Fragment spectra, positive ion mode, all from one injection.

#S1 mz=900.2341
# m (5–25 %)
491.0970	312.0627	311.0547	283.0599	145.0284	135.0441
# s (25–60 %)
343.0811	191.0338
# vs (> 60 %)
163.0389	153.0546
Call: C45H42NO19+; most likely C45H38O19 as [M+NH4]+. No structure assigned. Confidence 0.94. Collision energy 27.5.
Annotated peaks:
- 135.0441 = C8H7O2+
- 145.0284 = C9H5O2+
- 153.0546 = C8H9O3+
- 163.0389 = C9H7O3+
- 191.0338 = C10H7O4+
- 283.0599 = C16H11O5+
- 311.0547 = C17H11O6+
- 312.0627 = C17H12O6+•
- 343.0811 = C18H15O7+
- 491.0970 = C26H19O10+

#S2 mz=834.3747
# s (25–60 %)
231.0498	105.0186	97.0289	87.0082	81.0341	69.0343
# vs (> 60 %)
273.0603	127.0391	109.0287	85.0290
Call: C38H60NO19+; most likely C38H56O19 as [M+NH4]+. No structure assigned. Confidence 0.92. Collision energy 27.5.
Annotated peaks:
- 69.0343 = C4H5O+
- 81.0341 = C5H5O+
- 85.0290 = C4H5O2+
- 87.0082 = C3H3O3+
- 97.0289 = C5H5O2+
- 105.0186 = C3H5O4+
- 109.0287 = C6H5O2+
- 127.0391 = C6H7O3+
- 231.0498 = C9H11O7+
- 273.0603 = C11H13O8+

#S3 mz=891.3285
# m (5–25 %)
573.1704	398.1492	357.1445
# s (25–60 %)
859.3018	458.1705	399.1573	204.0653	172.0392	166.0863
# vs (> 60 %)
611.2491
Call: [M+H]+ of C44H50N4O16. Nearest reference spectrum Ep-PxB-4, C=CC1=C(C)C(=Cc2[nH]c(C3c4[nH]c(Cc5[nH]c(C=O)c(C)c5CCOC5OC(COC(=O)CC(=O)O)C(O)C(O)C5O)c(C)c4C(=O)C3C(=O)OC)c(CCC(=O)O)c2C)NC1=O; the fit is partial, so an isomer is as likely. Collision energy 27.5.
Annotated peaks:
- 166.0863 = C9H12NO2+
- 172.0392 = C10H6NO2+
- 204.0653 = C11H10NO3+
- 357.1445 = C19H21N2O5+
- 398.1492 = C24H20N3O3+
- 399.1573 = C24H21N3O3+•
- 458.1705 = C26H24N3O5+
- 859.3018 = C43H47N4O15+ (loss of CH4O)

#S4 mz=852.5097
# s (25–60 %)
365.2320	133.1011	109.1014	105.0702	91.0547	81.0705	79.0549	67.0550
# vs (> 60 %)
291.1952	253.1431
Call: C45H74NO14+; most likely C45H70O14 as [M+NH4]+. No structure assigned. Confidence 0.93. Collision energy 27.5.
Annotated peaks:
- 67.0550 = C5H7+
- 79.0549 = C6H7+
- 81.0705 = C6H9+
- 91.0547 = C7H7+
- 105.0702 = C8H9+
- 109.1014 = C8H13+
- 133.1011 = C10H13+
- 253.1431 = C14H21O4+
- 291.1952 = C18H27O3+
- 365.2320 = C21H33O5+

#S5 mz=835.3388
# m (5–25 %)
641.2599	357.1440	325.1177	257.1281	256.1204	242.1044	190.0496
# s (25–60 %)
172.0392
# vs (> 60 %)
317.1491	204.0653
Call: C42H51N4O14+; most likely C42H50N4O14 as [M+H]+. No structure assigned. Class: Tetrapyrroles and derivatives. Confidence 0.91. Collision energy 27.5.
Annotated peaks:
- 172.0392 = C10H6NO2+
- 190.0496 = C10H8NO3+
- 204.0653 = C11H10NO3+
- 242.1044 = C14H14N2O2+•
- 257.1281 = C15H17N2O2+
- 317.1491 = C17H21N2O4+
- 325.1177 = C18H17N2O4+
- 357.1440 = C19H21N2O5+

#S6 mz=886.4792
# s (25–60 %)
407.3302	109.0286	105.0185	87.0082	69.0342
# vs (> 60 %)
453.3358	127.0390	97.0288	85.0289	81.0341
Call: C44H72NO17+; most likely C44H68O17 as [M+NH4]+. No structure assigned. Confidence 0.99. Collision energy 27.5.
Annotated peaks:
- 69.0342 = C4H5O+
- 81.0341 = C5H5O+
- 85.0289 = C4H5O2+
- 87.0082 = C3H3O3+
- 97.0288 = C5H5O2+
- 105.0185 = C3H5O4+
- 109.0286 = C6H5O2+
- 127.0390 = C6H7O3+
- 407.3302 = C29H43O+
- 453.3358 = C30H45O3+

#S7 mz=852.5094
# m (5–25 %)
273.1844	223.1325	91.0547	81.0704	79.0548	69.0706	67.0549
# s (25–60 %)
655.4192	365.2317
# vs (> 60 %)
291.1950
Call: C45H74NO14+; most likely C45H70O14 as [M+NH4]+. No structure assigned. Confidence 0.92. Collision energy 27.5.
Annotated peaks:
- 67.0549 = C5H7+
- 69.0706 = C5H9+
- 79.0548 = C6H7+
- 81.0704 = C6H9+
- 91.0547 = C7H7+
- 223.1325 = C13H19O3+
- 273.1844 = C18H25O2+
- 291.1950 = C18H27O3+
- 365.2317 = C21H33O5+
- 655.4192 = C39H59O8+

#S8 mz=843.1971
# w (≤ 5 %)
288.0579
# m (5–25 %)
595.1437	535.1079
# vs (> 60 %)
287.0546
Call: C39H39O21+; most likely C39H39O21 as [M]+. No structure assigned. Class: Flavonoids. Confidence 0.99. Collision energy 27.5.
Ranked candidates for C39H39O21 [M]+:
- Malonylshisonin, O=C(O)CC(=O)OCC1OC(Oc2cc(O)cc3[o+]c(-c4ccc(O)c(O)c4)c(OC4OC(COC(=O)C=Cc5ccc(O)cc5)C(O)C(O)C4O)cc23)C(O)C(O)C1O: 0.12
- none of these: 0.88
Annotated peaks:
- 287.0546 = C15H11O6+
- 535.1079 = C24H23O14+
- 595.1437 = C30H27O13+

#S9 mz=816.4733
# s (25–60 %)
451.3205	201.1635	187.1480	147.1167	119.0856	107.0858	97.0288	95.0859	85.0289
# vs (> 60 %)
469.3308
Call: C41H70NO15+; most likely C41H66O15 as [M+NH4]+. No structure assigned. Class: Prenol lipids. Confidence 0.99. Collision energy 27.5.
Annotated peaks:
- 85.0289 = C4H5O2+
- 95.0859 = C7H11+
- 97.0288 = C5H5O2+
- 107.0858 = C8H11+
- 119.0856 = C9H11+
- 147.1167 = C11H15+
- 187.1480 = C14H19+
- 201.1635 = C15H21+
- 469.3308 = C30H45O4+

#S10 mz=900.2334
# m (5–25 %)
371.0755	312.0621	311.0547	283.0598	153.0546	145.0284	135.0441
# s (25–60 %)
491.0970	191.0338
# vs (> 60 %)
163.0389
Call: C45H42NO19+; most likely C45H38O19 as [M+NH4]+. No structure assigned. Confidence 0.91. Collision energy 27.5.
Annotated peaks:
- 135.0441 = C8H7O2+
- 145.0284 = C9H5O2+
- 153.0546 = C8H9O3+
- 163.0389 = C9H7O3+
- 191.0338 = C10H7O4+
- 283.0598 = C16H11O5+
- 311.0547 = C17H11O6+
- 371.0755 = C19H15O8+
- 491.0970 = C26H19O10+

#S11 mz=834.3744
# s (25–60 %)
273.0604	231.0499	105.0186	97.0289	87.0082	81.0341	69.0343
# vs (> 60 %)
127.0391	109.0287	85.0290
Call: C38H60NO19+; most likely C38H56O19 as [M+NH4]+. No structure assigned. Confidence 0.92. Collision energy 27.5.
Annotated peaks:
- 69.0343 = C4H5O+
- 81.0341 = C5H5O+
- 85.0290 = C4H5O2+
- 87.0082 = C3H3O3+
- 97.0289 = C5H5O2+
- 105.0186 = C3H5O4+
- 109.0287 = C6H5O2+
- 127.0391 = C6H7O3+
- 231.0499 = C9H11O7+
- 273.0604 = C11H13O8+

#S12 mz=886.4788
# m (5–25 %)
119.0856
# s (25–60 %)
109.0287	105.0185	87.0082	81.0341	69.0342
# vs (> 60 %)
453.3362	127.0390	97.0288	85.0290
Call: C44H72NO17+; most likely C44H68O17 as [M+NH4]+. No structure assigned. Confidence 0.99. Collision energy 27.5.
Annotated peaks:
- 69.0342 = C4H5O+
- 81.0341 = C5H5O+
- 85.0290 = C4H5O2+
- 87.0082 = C3H3O3+
- 97.0288 = C5H5O2+
- 105.0185 = C3H5O4+
- 109.0287 = C6H5O2+
- 119.0856 = C9H11+
- 127.0390 = C6H7O3+
- 453.3362 = C30H45O3+

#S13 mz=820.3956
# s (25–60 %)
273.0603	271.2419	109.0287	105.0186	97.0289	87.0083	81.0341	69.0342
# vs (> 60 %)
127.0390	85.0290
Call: C38H62NO18+; most likely C38H58O18 as [M+NH4]+. No structure assigned. Class: Prenol lipids. Confidence 0.95. Collision energy 27.5.
Annotated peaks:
- 69.0342 = C4H5O+
- 81.0341 = C5H5O+
- 85.0290 = C4H5O2+
- 87.0083 = C3H3O3+
- 97.0289 = C5H5O2+
- 105.0186 = C3H5O4+
- 109.0287 = C6H5O2+
- 127.0390 = C6H7O3+
- 271.2419 = C20H31+
- 273.0603 = C11H13O8+

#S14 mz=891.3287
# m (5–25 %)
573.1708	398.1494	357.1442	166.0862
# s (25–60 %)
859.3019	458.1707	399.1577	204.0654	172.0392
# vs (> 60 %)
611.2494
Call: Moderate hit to Ep-PxB-4, C=CC1=C(C)C(=Cc2[nH]c(C3c4[nH]c(Cc5[nH]c(C=O)c(C)c5CCOC5OC(COC(=O)CC(=O)O)C(O)C(O)C5O)c(C)c4C(=O)C3C(=O)OC)c(CCC(=O)O)c2C)NC1=O; C44H50N4O16 as [M+H]+. The formula is firmer than the structure. Collision energy 27.5.
Annotated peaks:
- 166.0862 = C9H12NO2+
- 172.0392 = C10H6NO2+
- 204.0654 = C11H10NO3+
- 357.1442 = C19H21N2O5+
- 398.1494 = C24H20N3O3+
- 399.1577 = C24H21N3O3+•
- 458.1707 = C26H24N3O5+
- 573.1708 = C27H29N2O12+
- 859.3019 = C43H47N4O15+ (loss of CH4O)

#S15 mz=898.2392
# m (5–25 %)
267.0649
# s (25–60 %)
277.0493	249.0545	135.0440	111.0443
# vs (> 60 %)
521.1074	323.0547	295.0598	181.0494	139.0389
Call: C42H44NO21+; most likely C42H40O21 as [M+NH4]+. No structure assigned. Confidence 1.00. Collision energy 27.5.
Annotated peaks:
- 111.0443 = C6H7O2+
- 135.0440 = C8H7O2+
- 139.0389 = C7H7O3+
- 181.0494 = C9H9O4+
- 249.0545 = C16H9O3+
- 267.0649 = C16H11O4+
- 277.0493 = C17H9O4+
- 295.0598 = C17H11O5+
- 323.0547 = C18H11O6+
- 521.1074 = C27H21O11+

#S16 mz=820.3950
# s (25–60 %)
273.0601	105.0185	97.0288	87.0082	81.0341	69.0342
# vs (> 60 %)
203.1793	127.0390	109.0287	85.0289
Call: C38H62NO18+; most likely C38H58O18 as [M+NH4]+. No structure assigned. Confidence 0.94. Collision energy 27.5.
Annotated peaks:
- 69.0342 = C4H5O+
- 81.0341 = C5H5O+
- 85.0289 = C4H5O2+
- 87.0082 = C3H3O3+
- 97.0288 = C5H5O2+
- 105.0185 = C3H5O4+
- 109.0287 = C6H5O2+
- 127.0390 = C6H7O3+
- 203.1793 = C15H23+
- 273.0601 = C11H13O8+

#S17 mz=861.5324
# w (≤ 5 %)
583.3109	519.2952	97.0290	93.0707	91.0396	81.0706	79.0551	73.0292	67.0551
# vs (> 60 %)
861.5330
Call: C46H78NaO13+; most likely C46H78O13 as [M+Na]+. No structure assigned. Confidence 0.91. Collision energy 27.5.
Annotated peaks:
- 67.0551 = C5H7+
- 73.0292 = C3H5O2+
- 79.0551 = C6H7+
- 81.0706 = C6H9+
- 91.0396 = C3H7O3+
- 93.0707 = C7H9+
- 97.0290 = C5H5O2+
- 861.5330 = C46H78NaO13+ (precursor)

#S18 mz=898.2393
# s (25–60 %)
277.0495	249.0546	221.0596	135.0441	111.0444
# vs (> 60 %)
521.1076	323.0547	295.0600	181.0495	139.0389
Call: C42H44NO21+; most likely C42H40O21 as [M+NH4]+. No structure assigned. Class: 2-arylbenzofuran flavonoids. Confidence 1.00. Collision energy 27.5.
Annotated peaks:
- 111.0444 = C6H7O2+
- 135.0441 = C8H7O2+
- 139.0389 = C7H7O3+
- 181.0495 = C9H9O4+
- 221.0596 = C15H9O2+
- 249.0546 = C16H9O3+
- 277.0495 = C17H9O4+
- 295.0600 = C17H11O5+
- 323.0547 = C18H11O6+
- 521.1076 = C27H21O11+

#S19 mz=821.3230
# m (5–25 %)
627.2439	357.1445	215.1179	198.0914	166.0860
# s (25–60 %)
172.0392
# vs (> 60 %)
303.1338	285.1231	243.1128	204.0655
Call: C41H49N4O14+; most likely C41H48N4O14 as [M+H]+. No structure assigned. Class: Tetrapyrroles and derivatives. Confidence 0.95. Collision energy 27.5.
Annotated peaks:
- 166.0860 = C9H12NO2+
- 172.0392 = C10H6NO2+
- 198.0914 = C13H12NO+
- 204.0655 = C11H10NO3+
- 215.1179 = C13H15N2O+
- 243.1128 = C14H15N2O2+
- 285.1231 = C16H17N2O3+
- 303.1338 = C16H19N2O4+
- 357.1445 = C19H21N2O5+

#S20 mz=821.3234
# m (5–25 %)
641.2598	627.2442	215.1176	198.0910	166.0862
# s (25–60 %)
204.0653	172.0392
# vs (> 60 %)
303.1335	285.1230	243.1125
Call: C41H49N4O14+; most likely C41H48N4O14 as [M+H]+. No structure assigned. Class: Tetrapyrroles and derivatives. Confidence 0.95. Collision energy 27.5.
Annotated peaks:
- 166.0862 = C9H12NO2+
- 172.0392 = C10H6NO2+
- 198.0910 = C13H12NO+
- 204.0653 = C11H10NO3+
- 215.1176 = C13H15N2O+
- 243.1125 = C14H15N2O2+
- 285.1230 = C16H17N2O3+
- 303.1335 = C16H19N2O4+
